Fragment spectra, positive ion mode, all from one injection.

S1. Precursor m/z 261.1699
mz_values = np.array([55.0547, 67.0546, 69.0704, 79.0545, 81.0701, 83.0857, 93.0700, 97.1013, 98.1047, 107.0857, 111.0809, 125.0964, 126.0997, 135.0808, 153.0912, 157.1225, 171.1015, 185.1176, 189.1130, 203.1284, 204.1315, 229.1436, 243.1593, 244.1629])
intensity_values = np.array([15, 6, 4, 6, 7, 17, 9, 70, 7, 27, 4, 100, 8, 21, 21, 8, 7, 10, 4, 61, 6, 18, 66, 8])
C13H25O5+; most likely C13H24O5 as [M+H]+. No structure assigned. (p = 1.00). Retention time: 4.0 min.
Chance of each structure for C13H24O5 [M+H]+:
  9-O-(3-hydroxypropyl) 1-O-methyl nonanedioate, COC(=O)CCCCCCCC(=O)OCCCO (in silico), p=0.15
  9-(4-hydroxybutoxy)-9-oxononanoic acid, O=C(O)CCCCCCCC(=O)OCCCCO, p=0.04
  none of these, p=0.81
Peaks:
  55.0547 = C4H7+
  67.0546 = C5H7+ (C8H18O5 lost)
  69.0704 = C5H9+ (C8H16O5 lost)
  79.0545 = C6H7+ (C7H18O5 lost)
  81.0701 = C6H9+ (C7H16O5 lost)
  83.0857 = C6H11+ (C7H14O5 lost)
  93.0700 = C7H9+ (C6H16O5 lost)
  97.1013 = C7H13+ (C6H12O5 lost)
  107.0857 = C8H11+ (C5H14O5 lost)
  111.0809 = C7H11O+ (C6H14O4 lost)
  125.0964 = C8H13O+ (C5H12O4 lost)
  135.0808 = C9H11O+ (C4H14O4 lost)
  157.1225 = C9H17O2+ (C4H8O3 lost)
  171.1015 = C9H15O3+ (C4H10O2 lost)
  185.1176 = C10H17O3+ (C3H8O2 lost)
  189.1130 = C9H17O4+ (C4H8O lost)
  203.1284 = C10H19O4+ (C3H6O lost)
  229.1436 = C12H21O4+ (CH4O lost)
  243.1593 = C13H23O4+ (H2O lost)

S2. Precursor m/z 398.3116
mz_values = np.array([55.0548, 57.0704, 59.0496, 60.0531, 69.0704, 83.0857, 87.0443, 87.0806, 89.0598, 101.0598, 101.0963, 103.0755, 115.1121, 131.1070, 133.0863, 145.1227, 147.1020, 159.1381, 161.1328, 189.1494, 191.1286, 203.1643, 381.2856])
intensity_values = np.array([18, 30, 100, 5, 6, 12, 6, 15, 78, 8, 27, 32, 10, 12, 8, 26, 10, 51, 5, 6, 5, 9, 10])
C19H44NO7+; most likely C19H40O7 as [M+NH4]+. No structure assigned. (p = 0.98). Retention time: 4.0 min.
Chance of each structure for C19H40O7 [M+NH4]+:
  CCCCOCCOCCOCCOCCOCCOCCOCCC, p=0.11
  none of these, p=0.89
Peaks:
  55.0548 = C4H7+
  57.0704 = C4H9+
  59.0496 = C3H7O+
  69.0704 = C5H9+
  83.0857 = C6H11+
  87.0443 = C4H7O2+
  87.0806 = C5H11O+
  89.0598 = C4H9O2+
  101.0598 = C5H9O2+
  101.0963 = C6H13O+
  103.0755 = C5H11O2+
  115.1121 = C7H15O+
  131.1070 = C7H15O2+
  133.0863 = C6H13O3+
  145.1227 = C8H17O2+
  147.1020 = C7H15O3+
  159.1381 = C9H19O2+
  161.1328 = C12H17+
  189.1494 = C10H21O3+
  191.1286 = C9H19O4+
  203.1643 = C11H23O3+ (C8H21NO4 lost)
  381.2856 = C19H41O7+ (NH3 lost)

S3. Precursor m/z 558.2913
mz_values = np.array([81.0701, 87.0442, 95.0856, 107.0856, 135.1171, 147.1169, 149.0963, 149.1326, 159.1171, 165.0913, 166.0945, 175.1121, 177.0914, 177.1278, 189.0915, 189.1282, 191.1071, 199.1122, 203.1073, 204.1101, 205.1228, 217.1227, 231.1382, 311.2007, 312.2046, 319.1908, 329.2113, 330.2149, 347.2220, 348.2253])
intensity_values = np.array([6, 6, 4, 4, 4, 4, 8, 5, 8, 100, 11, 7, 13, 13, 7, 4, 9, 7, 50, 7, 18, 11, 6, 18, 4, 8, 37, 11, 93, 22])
C27H44NO11+; most likely C27H40O11 as [M+NH4]+. No structure assigned. (p = 0.98). Retention time: 4.0 min.
Peaks:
  81.0701 = C6H9+
  87.0442 = C4H7O2+
  95.0856 = C7H11+
  107.0856 = C8H11+
  135.1171 = C10H15+
  147.1169 = C11H15+
  149.0963 = C10H13O+
  149.1326 = C11H17+
  159.1171 = C12H15+
  165.0913 = C10H13O2+
  175.1121 = C12H15O+
  177.0914 = C11H13O2+
  177.1278 = C12H17O+
  189.0915 = C12H13O2+
  189.1282 = C13H17O+
  191.1071 = C12H15O2+
  199.1122 = C14H15O+
  203.1073 = C13H15O2+
  205.1228 = C13H17O2+
  217.1227 = C14H17O2+
  231.1382 = C15H19O2+
  319.1908 = C19H27O4+
  329.2113 = C21H29O3+
  347.2220 = C21H31O4+

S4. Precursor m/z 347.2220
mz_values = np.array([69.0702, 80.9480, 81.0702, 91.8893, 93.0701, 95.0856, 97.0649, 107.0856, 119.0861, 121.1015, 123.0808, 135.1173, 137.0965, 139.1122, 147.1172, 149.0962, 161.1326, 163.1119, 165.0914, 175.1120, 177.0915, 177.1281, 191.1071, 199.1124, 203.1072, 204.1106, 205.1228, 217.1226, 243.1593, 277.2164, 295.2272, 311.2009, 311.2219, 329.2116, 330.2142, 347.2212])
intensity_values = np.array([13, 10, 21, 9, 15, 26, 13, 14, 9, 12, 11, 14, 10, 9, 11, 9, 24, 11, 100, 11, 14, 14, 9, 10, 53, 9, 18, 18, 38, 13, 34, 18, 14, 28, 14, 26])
The ion is C21H31O4+. (p = 1.00). Retention time: 4.0 min.
Peaks:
  69.0702 = C5H9+
  81.0702 = C6H9+
  93.0701 = C7H9+
  95.0856 = C7H11+
  97.0649 = C6H9O+
  107.0856 = C8H11+
  119.0861 = C9H11+
  121.1015 = C9H13+
  123.0808 = C8H11O+
  135.1173 = C10H15+
  137.0965 = C9H13O+
  139.1122 = C9H15O+
  147.1172 = C11H15+
  149.0962 = C10H13O+ (C11H18O3 lost)
  161.1326 = C12H17+ (C9H14O4 lost)
  163.1119 = C11H15O+ (C10H16O3 lost)
  165.0914 = C10H13O2+ (C11H18O2 lost)
  175.1120 = C12H15O+ (C9H16O3 lost)
  177.0915 = C11H13O2+ (C10H18O2 lost)
  177.1281 = C12H17O+ (C9H14O3 lost)
  191.1071 = C12H15O2+ (C9H16O2 lost)
  199.1124 = C14H15O+ (C7H16O3 lost)
  203.1072 = C13H15O2+ (C8H16O2 lost)
  205.1228 = C13H17O2+ (C8H14O2 lost)
  217.1226 = C14H17O2+ (C7H14O2 lost)
  243.1593 = C13H23O4+ (C8H8 lost)
  277.2164 = C18H29O2+ (C3H2O2 lost)
  311.2009 = C21H27O2+ (2 H2O lost)
  329.2116 = C21H29O3+ (H2O lost)
  347.2212 = precursor

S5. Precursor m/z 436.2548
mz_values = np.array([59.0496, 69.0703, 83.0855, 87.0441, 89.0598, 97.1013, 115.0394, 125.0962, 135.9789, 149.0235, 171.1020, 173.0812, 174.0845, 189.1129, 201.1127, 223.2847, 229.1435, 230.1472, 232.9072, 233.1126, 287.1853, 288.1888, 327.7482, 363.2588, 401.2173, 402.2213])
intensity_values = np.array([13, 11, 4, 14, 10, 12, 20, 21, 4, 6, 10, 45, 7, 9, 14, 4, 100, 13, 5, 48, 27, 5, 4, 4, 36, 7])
C20H38NO9+; most likely C20H34O9 as [M+NH4]+. No structure assigned. (p = 0.96). Retention time: 4.1 min.
Chance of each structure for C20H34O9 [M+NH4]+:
  O=C(O)CCCCCCCC(=O)OCCCOCCCOC(=O)CCCC(=O)O (in silico), p=0.09
  CC(COCC(C)OC(=O)CCCC(=O)O)OC(=O)CCCCCCCC(=O)O (in silico), p=0.03
  none of these, p=0.88
Peaks:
  59.0496 = C3H7O+
  69.0703 = C5H9+
  83.0855 = C6H11+
  87.0441 = C4H7O2+
  89.0598 = C4H9O2+
  97.1013 = C7H13+
  115.0394 = C5H7O3+
  125.0962 = C8H13O+
  149.0235 = C8H5O3+
  171.1020 = C9H15O3+
  173.0812 = C8H13O4+
  189.1129 = C9H17O4+
  201.1127 = C10H17O4+
  229.1435 = C12H21O4+
  287.1853 = C15H27O5+ (C5H11NO4 lost)
  401.2173 = C20H33O8+ (H2O + NH3 lost)

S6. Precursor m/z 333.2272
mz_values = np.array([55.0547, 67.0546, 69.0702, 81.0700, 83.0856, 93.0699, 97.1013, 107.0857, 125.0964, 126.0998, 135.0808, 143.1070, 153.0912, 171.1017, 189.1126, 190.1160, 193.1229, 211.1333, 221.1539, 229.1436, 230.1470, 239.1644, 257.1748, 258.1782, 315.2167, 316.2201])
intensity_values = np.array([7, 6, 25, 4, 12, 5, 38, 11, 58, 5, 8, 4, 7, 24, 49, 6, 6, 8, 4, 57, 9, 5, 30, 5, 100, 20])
C17H33O6+; most likely C17H32O6 as [M+H]+. No structure assigned. (p = 0.99). Retention time: 4.1 min.
Peaks:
  55.0547 = C4H7+
  67.0546 = C5H7+
  69.0702 = C5H9+
  81.0700 = C6H9+
  83.0856 = C6H11+
  93.0699 = C7H9+
  97.1013 = C7H13+
  107.0857 = C8H11+
  125.0964 = C8H13O+
  135.0808 = C9H11O+ (C8H22O5 lost)
  143.1070 = C8H15O2+ (C9H18O4 lost)
  153.0912 = C9H13O2+ (C8H20O4 lost)
  171.1017 = C9H15O3+ (C8H18O3 lost)
  189.1126 = C9H17O4+ (C8H16O2 lost)
  221.1539 = C14H21O2+ (C3H12O4 lost)
  229.1436 = C12H21O4+ (C5H12O2 lost)
  239.1644 = C14H23O3+ (C3H10O3 lost)
  257.1748 = C14H25O4+ (C3H8O2 lost)
  315.2167 = C17H31O5+ (H2O lost)

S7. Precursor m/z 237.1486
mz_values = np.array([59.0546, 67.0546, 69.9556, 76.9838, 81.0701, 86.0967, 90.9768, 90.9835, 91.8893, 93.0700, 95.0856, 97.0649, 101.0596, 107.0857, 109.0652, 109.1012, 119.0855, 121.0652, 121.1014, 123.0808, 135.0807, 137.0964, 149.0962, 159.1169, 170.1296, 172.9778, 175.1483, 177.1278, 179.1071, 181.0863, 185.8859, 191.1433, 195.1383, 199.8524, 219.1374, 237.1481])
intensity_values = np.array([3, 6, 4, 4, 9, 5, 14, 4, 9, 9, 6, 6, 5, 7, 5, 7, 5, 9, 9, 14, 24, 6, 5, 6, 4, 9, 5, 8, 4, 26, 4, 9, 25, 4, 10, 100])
Precursor ion composition C14H21O3+; no structure assigned. Retention time: 4.1 min.
Peaks:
  67.0546 = C5H7+ (C9H14O3 lost)
  81.0701 = C6H9+ (C8H12O3 lost)
  93.0700 = C7H9+ (C7H12O3 lost)
  95.0856 = C7H11+ (C7H10O3 lost)
  97.0649 = C6H9O+ (C8H12O2 lost)
  101.0596 = C5H9O2+ (C9H12O lost)
  107.0857 = C8H11+ (C6H10O3 lost)
  109.0652 = C7H9O+ (C7H12O2 lost)
  109.1012 = C8H13+ (C6H8O3 lost)
  119.0855 = C9H11+ (C5H10O3 lost)
  121.0652 = C8H9O+ (C6H12O2 lost)
  121.1014 = C9H13+ (C5H8O3 lost)
  123.0808 = C8H11O+ (C6H10O2 lost)
  135.0807 = C9H11O+ (C5H10O2 lost)
  137.0964 = C9H13O+ (C5H8O2 lost)
  149.0962 = C10H13O+ (C4H8O2 lost)
  159.1169 = C12H15+ (C2H6O3 lost)
  175.1483 = C13H19+ (CH2O3 lost)
  177.1278 = C12H17O+ (C2H4O2 lost)
  179.1071 = C11H15O2+ (C3H6O lost)
  181.0863 = C10H13O3+ (C4H8 lost)
  191.1433 = C13H19O+ (CH2O2 lost)
  195.1383 = C12H19O2+ (C2H2O lost)
  219.1374 = C14H19O2+ (H2O lost)
  237.1481 = precursor

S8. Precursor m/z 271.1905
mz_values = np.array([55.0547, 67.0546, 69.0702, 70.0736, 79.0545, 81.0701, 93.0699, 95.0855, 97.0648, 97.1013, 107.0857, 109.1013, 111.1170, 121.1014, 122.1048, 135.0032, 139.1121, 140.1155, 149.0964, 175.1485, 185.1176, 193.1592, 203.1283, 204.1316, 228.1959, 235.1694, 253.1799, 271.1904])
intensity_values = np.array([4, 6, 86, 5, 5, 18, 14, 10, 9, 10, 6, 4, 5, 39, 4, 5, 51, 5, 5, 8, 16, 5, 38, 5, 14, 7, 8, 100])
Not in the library, but it fragments like 10-Methoxy-10-oxodecanoic acid (COC(=O)CCCCCCCCC(=O)O) offset by +54.0470 = +C4H6. Formula C15H26O4, [M+H]+. Treat the relationship as a lead only. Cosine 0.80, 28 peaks. Retention time: 4.1 min.
Peaks:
  55.0547 = C4H7+
  67.0546 = C5H7+
  69.0702 = C5H9+
  79.0545 = C6H7+ (C9H20O4 lost)
  81.0701 = C6H9+ (C9H18O4 lost)
  93.0699 = C7H9+ (C8H18O4 lost)
  95.0855 = C7H11+ (C8H16O4 lost)
  97.0648 = C6H9O+ (C9H18O3 lost)
  97.1013 = C7H13+ (C8H14O4 lost)
  107.0857 = C8H11+ (C7H16O4 lost)
  109.1013 = C8H13+ (C7H14O4 lost)
  111.1170 = C8H15+ (C7H12O4 lost)
  121.1014 = C9H13+ (C6H14O4 lost)
  139.1121 = C9H15O+ (C6H12O3 lost)
  149.0964 = C10H13O+ (C5H14O3 lost)
  175.1485 = C13H19+ (C2H8O4 lost)
  185.1176 = C10H17O3+ (C5H10O lost)
  193.1592 = C13H21O+ (C2H6O3 lost)
  203.1283 = C10H19O4+ (C5H8 lost)
  271.1904 = precursor

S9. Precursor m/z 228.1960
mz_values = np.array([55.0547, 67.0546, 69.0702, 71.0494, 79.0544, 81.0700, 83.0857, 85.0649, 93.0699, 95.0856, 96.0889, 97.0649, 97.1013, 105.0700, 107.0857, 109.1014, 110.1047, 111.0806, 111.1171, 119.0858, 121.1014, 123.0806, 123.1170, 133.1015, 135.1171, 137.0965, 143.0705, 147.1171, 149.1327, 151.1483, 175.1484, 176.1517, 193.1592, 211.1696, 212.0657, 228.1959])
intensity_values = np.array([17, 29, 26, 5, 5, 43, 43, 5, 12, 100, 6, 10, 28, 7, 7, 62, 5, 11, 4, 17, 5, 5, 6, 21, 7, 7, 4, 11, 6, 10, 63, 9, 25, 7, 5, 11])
The ion is C13H26NO2+. (p = 1.00). Retention time: 4.2 min.
Peaks:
  55.0547 = C4H7+ (C9H19NO2 lost)
  67.0546 = C5H7+ (C8H19NO2 lost)
  69.0702 = C5H9+ (C8H17NO2 lost)
  71.0494 = C4H7O+ (C9H19NO lost)
  79.0544 = C6H7+ (C7H19NO2 lost)
  81.0700 = C6H9+ (C7H17NO2 lost)
  83.0857 = C6H11+ (C7H15NO2 lost)
  85.0649 = C5H9O+ (C8H17NO lost)
  93.0699 = C7H9+ (C6H17NO2 lost)
  95.0856 = C7H11+ (C6H15NO2 lost)
  97.0649 = C6H9O+ (C7H17NO lost)
  97.1013 = C7H13+ (C6H13NO2 lost)
  105.0700 = C8H9+ (C5H17NO2 lost)
  107.0857 = C8H11+ (C5H15NO2 lost)
  109.1014 = C8H13+ (C5H13NO2 lost)
  111.0806 = C7H11O+ (C6H15NO lost)
  111.1171 = C8H15+ (C5H11NO2 lost)
  119.0858 = C9H11+ (C4H15NO2 lost)
  121.1014 = C9H13+ (C4H13NO2 lost)
  123.0806 = C8H11O+ (C5H15NO lost)
  123.1170 = C9H15+ (C4H11NO2 lost)
  133.1015 = C10H13+ (C3H13NO2 lost)
  135.1171 = C10H15+ (C3H11NO2 lost)
  147.1171 = C11H15+ (C2H11NO2 lost)
  149.1327 = C11H17+ (C2H9NO2 lost)
  151.1483 = C11H19+ (C2H7NO2 lost)
  175.1484 = C13H19+ (2 H2O + NH3 lost)
  193.1592 = C13H21O+ (H2O + NH3 lost)
  211.1696 = C13H23O2+ (NH3 lost)
  228.1959 = precursor

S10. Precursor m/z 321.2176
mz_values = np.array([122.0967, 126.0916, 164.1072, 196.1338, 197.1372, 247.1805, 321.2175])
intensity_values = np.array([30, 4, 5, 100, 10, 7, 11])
C18H29N2O3+; most likely C18H28N2O3 as [M+H]+. No structure assigned. (p = 0.86). Retention time: 4.2 min.
Peaks:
  122.0967 = C8H12N+ (C10H17NO3 lost)
  126.0916 = C7H12NO+ (C11H17NO2 lost)
  164.1072 = C10H14NO+ (C8H15NO2 lost)
  196.1338 = C11H18NO2+ (C7H11NO lost)
  247.1805 = C15H23N2O+ (C3H6O2 lost)
  321.2175 = precursor

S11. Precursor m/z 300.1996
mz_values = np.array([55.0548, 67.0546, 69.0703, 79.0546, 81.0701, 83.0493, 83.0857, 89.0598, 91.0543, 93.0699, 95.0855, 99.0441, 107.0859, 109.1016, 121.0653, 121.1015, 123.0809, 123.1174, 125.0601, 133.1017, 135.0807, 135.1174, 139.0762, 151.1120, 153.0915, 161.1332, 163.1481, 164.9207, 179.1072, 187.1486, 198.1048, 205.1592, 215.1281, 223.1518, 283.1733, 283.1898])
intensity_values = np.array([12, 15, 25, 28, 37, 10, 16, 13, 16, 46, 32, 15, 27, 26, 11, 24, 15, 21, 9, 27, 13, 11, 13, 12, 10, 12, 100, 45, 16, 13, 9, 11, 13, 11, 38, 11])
The ion is C16H30NO2S+. (p = 0.93). Retention time: 4.2 min.
Peaks:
  55.0548 = C4H7+
  67.0546 = C5H7+
  69.0703 = C5H9+
  79.0546 = C6H7+
  81.0701 = C6H9+
  83.0493 = C5H7O+
  83.0857 = C6H11+
  91.0543 = C7H7+
  93.0699 = C7H9+
  95.0855 = C7H11+
  99.0441 = C5H7O2+
  107.0859 = C8H11+ (C8H19NO2S lost)
  109.1016 = C8H13+ (C8H17NO2S lost)
  121.0653 = C8H9O+ (C8H21NOS lost)
  121.1015 = C9H13+ (C7H17NO2S lost)
  123.0809 = C8H11O+ (C8H19NOS lost)
  123.1174 = C9H15+ (C7H15NO2S lost)
  125.0601 = C7H9O2+ (C9H21NS lost)
  133.1017 = C10H13+ (C6H17NO2S lost)
  135.0807 = C9H11O+ (C7H19NOS lost)
  135.1174 = C10H15+ (C6H15NO2S lost)
  139.0762 = C8H11O2+ (C8H19NS lost)
  151.1120 = C10H15O+ (C6H15NOS lost)
  153.0915 = C9H13O2+ (C7H17NS lost)
  161.1332 = C12H17+ (C4H13NO2S lost)
  163.1481 = C12H19+ (C4H11NO2S lost)
  179.1072 = C11H15O2+ (C5H15NS lost)
  187.1486 = C14H19+ (C2H11NO2S lost)
  205.1592 = C14H21O+ (C2H9NOS lost)
  223.1518 = C14H23S+ (C2H7NO2 lost)
  283.1733 = C16H27O2S+ (NH3 lost)

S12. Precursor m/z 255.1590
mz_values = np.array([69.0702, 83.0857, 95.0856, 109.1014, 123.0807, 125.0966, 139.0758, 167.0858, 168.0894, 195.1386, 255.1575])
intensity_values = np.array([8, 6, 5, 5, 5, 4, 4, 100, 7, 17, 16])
Ion formula probably C14H23O4+. (p = 0.73). Retention time: 4.2 min.
Peaks:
  69.0702 = C5H9+ (C9H14O4 lost)
  83.0857 = C6H11+ (C8H12O4 lost)
  95.0856 = C7H11+ (C7H12O4 lost)
  109.1014 = C8H13+ (C6H10O4 lost)
  123.0807 = C8H11O+ (C6H12O3 lost)
  125.0966 = C8H13O+ (C6H10O3 lost)
  139.0758 = C8H11O2+ (C6H12O2 lost)
  167.0858 = C13H11+ (CH12O4 lost)
  195.1386 = C12H19O2+ (C2H4O2 lost)
  255.1575 = precursor

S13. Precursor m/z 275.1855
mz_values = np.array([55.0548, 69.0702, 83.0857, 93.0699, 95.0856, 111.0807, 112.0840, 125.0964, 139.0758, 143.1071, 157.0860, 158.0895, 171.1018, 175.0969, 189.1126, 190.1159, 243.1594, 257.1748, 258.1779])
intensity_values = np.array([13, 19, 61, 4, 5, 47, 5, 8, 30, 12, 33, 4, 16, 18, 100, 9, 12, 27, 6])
C14H27O5+; most likely C14H26O5 as [M+H]+. No structure assigned. (p = 1.00). Retention time: 4.2 min.
Chance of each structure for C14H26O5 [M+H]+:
  neopentyl glycol azelate, CC(C)(CO)COC(=O)CCCCCCCC(=O)O, p=0.08
  COC(=O)CCCCCCC(=O)OCC(C)(C)CO (in silico), p=0.05
  none of these, p=0.87
Peaks:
  55.0548 = C4H7+
  69.0702 = C5H9+
  83.0857 = C6H11+ (C8H16O5 lost)
  93.0699 = C7H9+ (C7H18O5 lost)
  95.0856 = C7H11+ (C7H16O5 lost)
  111.0807 = C7H11O+ (C7H16O4 lost)
  125.0964 = C8H13O+ (C6H14O4 lost)
  139.0758 = C8H11O2+ (C6H16O3 lost)
  143.1071 = C8H15O2+ (C6H12O3 lost)
  157.0860 = C8H13O3+ (C6H14O2 lost)
  171.1018 = C9H15O3+ (C5H12O2 lost)
  175.0969 = C8H15O4+ (C6H12O lost)
  189.1126 = C9H17O4+ (C5H10O lost)
  243.1594 = C13H23O4+ (CH4O lost)
  257.1748 = C14H25O4+ (H2O lost)

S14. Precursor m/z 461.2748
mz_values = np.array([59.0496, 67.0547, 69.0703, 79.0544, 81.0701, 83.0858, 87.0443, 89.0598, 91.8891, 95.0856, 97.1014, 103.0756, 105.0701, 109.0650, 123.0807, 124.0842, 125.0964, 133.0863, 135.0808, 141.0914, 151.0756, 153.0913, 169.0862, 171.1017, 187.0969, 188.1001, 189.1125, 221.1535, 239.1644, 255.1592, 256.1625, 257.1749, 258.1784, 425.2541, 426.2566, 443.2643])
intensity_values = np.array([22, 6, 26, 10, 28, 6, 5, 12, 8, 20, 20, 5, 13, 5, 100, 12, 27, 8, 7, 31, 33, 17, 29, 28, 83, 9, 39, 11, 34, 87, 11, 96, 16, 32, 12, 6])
C23H41O9+; most likely C23H40O9 as [M+H]+. No structure assigned. (p = 0.93). Retention time: 4.3 min.
Peaks:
  59.0496 = C3H7O+
  67.0547 = C5H7+
  69.0703 = C5H9+
  79.0544 = C6H7+
  81.0701 = C6H9+
  83.0858 = C6H11+
  87.0443 = C4H7O2+
  89.0598 = C4H9O2+
  95.0856 = C7H11+
  97.1014 = C7H13+
  103.0756 = C5H11O2+
  105.0701 = C8H9+
  109.0650 = C7H9O+
  123.0807 = C8H11O+
  125.0964 = C8H13O+
  133.0863 = C6H13O3+
  135.0808 = C9H11O+
  141.0914 = C8H13O2+
  151.0756 = C9H11O2+
  153.0913 = C9H13O2+
  169.0862 = C9H13O3+
  171.1017 = C9H15O3+
  187.0969 = C9H15O4+
  189.1125 = C9H17O4+
  221.1535 = C14H21O2+
  239.1644 = C14H23O3+
  255.1592 = C14H23O4+
  257.1749 = C14H25O4+
  425.2541 = C23H37O7+ (2 H2O lost)
  443.2643 = C23H39O8+ (H2O lost)

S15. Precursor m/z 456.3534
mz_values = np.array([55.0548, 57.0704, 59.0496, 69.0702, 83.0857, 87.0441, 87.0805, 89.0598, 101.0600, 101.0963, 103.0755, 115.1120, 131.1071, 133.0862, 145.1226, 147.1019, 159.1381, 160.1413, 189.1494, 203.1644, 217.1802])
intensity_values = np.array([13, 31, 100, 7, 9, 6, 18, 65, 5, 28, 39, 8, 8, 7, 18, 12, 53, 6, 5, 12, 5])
C22H50NO8+; most likely C22H46O8 as [M+NH4]+. No structure assigned. (p = 0.97). Retention time: 4.3 min.
Peaks:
  55.0548 = C4H7+
  57.0704 = C4H9+
  59.0496 = C3H7O+
  69.0702 = C5H9+
  83.0857 = C6H11+
  87.0441 = C4H7O2+
  87.0805 = C5H11O+
  89.0598 = C4H9O2+
  101.0600 = C5H9O2+
  101.0963 = C6H13O+
  103.0755 = C5H11O2+
  115.1120 = C7H15O+
  131.1071 = C7H15O2+
  133.0862 = C6H13O3+
  145.1226 = C8H17O2+
  147.1019 = C7H15O3+
  159.1381 = C9H19O2+
  189.1494 = C10H21O3+
  203.1644 = C11H23O3+
  217.1802 = C12H25O3+

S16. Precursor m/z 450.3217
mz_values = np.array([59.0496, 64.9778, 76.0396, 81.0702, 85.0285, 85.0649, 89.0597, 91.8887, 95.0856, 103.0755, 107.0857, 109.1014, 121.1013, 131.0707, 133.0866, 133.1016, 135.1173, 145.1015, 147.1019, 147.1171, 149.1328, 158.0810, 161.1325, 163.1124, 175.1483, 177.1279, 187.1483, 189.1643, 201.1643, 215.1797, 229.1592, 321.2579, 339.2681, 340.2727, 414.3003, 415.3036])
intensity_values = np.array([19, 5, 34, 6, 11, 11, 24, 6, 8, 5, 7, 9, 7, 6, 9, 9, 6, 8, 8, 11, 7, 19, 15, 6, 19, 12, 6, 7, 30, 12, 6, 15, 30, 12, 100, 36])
Glycoursodeoxycholic acid, CC(CCC(=O)NCC(=O)O)C1CCC2C3C(O)CC4CC(O)CCC4(C)C3CCC12C or a close isomer (C26H43NO5, [M+H]+). Class: Steroids and steroid derivatives. (p = 0.97). Retention time: 4.3 min.
Chance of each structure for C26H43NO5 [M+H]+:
  Glycoursodeoxycholic acid, CC(CCC(=O)NCC(=O)O)C1CCC2C3C(O)CC4CC(O)CCC4(C)C3CCC12C, p=0.39
  glycodeoxycholic acid, CC(CCC(=O)NCC(=O)O)C1CCC2C3CCC4CC(O)CCC4(C)C3CC(O)C12C, p=0.06
  Glycohyodeoxycholic acid, CC(CCC(=O)NCC(=O)O)C1CCC2C3CC(O)C4CC(O)CCC4(C)C3CCC12C, p=0.05
  none of these, p=0.50
Peaks:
  59.0496 = C3H7O+
  76.0396 = C2H6NO2+
  81.0702 = C6H9+
  85.0285 = C4H5O2+
  85.0649 = C5H9O+
  95.0856 = C7H11+
  103.0755 = C5H11O2+
  107.0857 = C8H11+
  109.1014 = C8H13+
  121.1013 = C9H13+
  131.0707 = C6H11O3+
  133.1016 = C10H13+
  135.1173 = C10H15+
  145.1015 = C11H13+
  147.1019 = C7H15O3+
  147.1171 = C11H15+
  149.1328 = C11H17+
  158.0810 = C7H12NO3+
  161.1325 = C12H17+
  163.1124 = C11H15O+
  175.1483 = C13H19+
  177.1279 = C12H17O+
  187.1483 = C14H19+
  189.1643 = C14H21+
  201.1643 = C15H21+
  215.1797 = C16H23+
  229.1592 = C16H21O+
  321.2579 = C24H33+ (C2H11NO5 lost)
  339.2681 = C24H35O+ (C2H9NO4 lost)
  414.3003 = C26H40NO3+ (2 H2O lost)

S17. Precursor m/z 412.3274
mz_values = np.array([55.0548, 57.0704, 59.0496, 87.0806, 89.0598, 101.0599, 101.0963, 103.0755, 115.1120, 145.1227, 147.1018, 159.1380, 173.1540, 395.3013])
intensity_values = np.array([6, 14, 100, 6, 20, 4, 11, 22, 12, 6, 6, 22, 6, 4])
C20H46NO7+; most likely C20H42O7 as [M+NH4]+. No structure assigned. (p = 0.96). Retention time: 4.3 min.
Peaks:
  55.0548 = C4H7+
  57.0704 = C4H9+
  59.0496 = C3H7O+
  87.0806 = C5H11O+
  89.0598 = C4H9O2+
  101.0599 = C5H9O2+
  101.0963 = C6H13O+
  103.0755 = C5H11O2+
  115.1120 = C7H15O+
  145.1227 = C8H17O2+
  147.1018 = C7H15O3+
  159.1380 = C9H19O2+
  173.1540 = C10H21O2+
  395.3013 = C20H43O7+ (NH3 lost)

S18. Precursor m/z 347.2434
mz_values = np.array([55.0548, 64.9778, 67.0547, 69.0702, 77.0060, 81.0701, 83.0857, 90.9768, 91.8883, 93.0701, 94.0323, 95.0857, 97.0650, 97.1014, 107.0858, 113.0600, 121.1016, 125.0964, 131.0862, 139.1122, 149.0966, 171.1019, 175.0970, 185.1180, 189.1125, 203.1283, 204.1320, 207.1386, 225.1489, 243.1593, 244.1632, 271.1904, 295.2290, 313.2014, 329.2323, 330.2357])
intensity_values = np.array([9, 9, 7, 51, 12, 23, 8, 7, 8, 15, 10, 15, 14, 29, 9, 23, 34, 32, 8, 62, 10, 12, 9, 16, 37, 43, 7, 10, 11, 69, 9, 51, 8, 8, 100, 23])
C18H35O6+; most likely C18H34O6 as [M+H]+. No structure assigned. (p = 0.99). Retention time: 4.4 min.
Peaks:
  55.0548 = C4H7+
  67.0547 = C5H7+
  69.0702 = C5H9+
  81.0701 = C6H9+
  83.0857 = C6H11+
  93.0701 = C7H9+
  95.0857 = C7H11+
  97.0650 = C6H9O+
  97.1014 = C7H13+
  107.0858 = C8H11+
  113.0600 = C6H9O2+
  121.1016 = C9H13+
  125.0964 = C8H13O+
  131.0862 = C10H11+
  139.1122 = C9H15O+
  149.0966 = C10H13O+ (C8H22O5 lost)
  171.1019 = C9H15O3+ (C9H20O3 lost)
  175.0970 = C8H15O4+ (C10H20O2 lost)
  185.1180 = C10H17O3+ (C8H18O3 lost)
  189.1125 = C9H17O4+ (C9H18O2 lost)
  203.1283 = C10H19O4+ (C8H16O2 lost)
  243.1593 = C13H23O4+ (C5H12O2 lost)
  271.1904 = C15H27O4+ (C3H8O2 lost)
  313.2014 = C17H29O5+ (CH6O lost)
  329.2323 = C18H33O5+ (H2O lost)

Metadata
Sample origin: Homo sapiens
MS platform: Q Exactive
Study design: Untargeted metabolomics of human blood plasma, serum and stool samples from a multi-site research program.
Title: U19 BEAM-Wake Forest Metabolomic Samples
Tags: Serum, Plasma, Fecal
Accession: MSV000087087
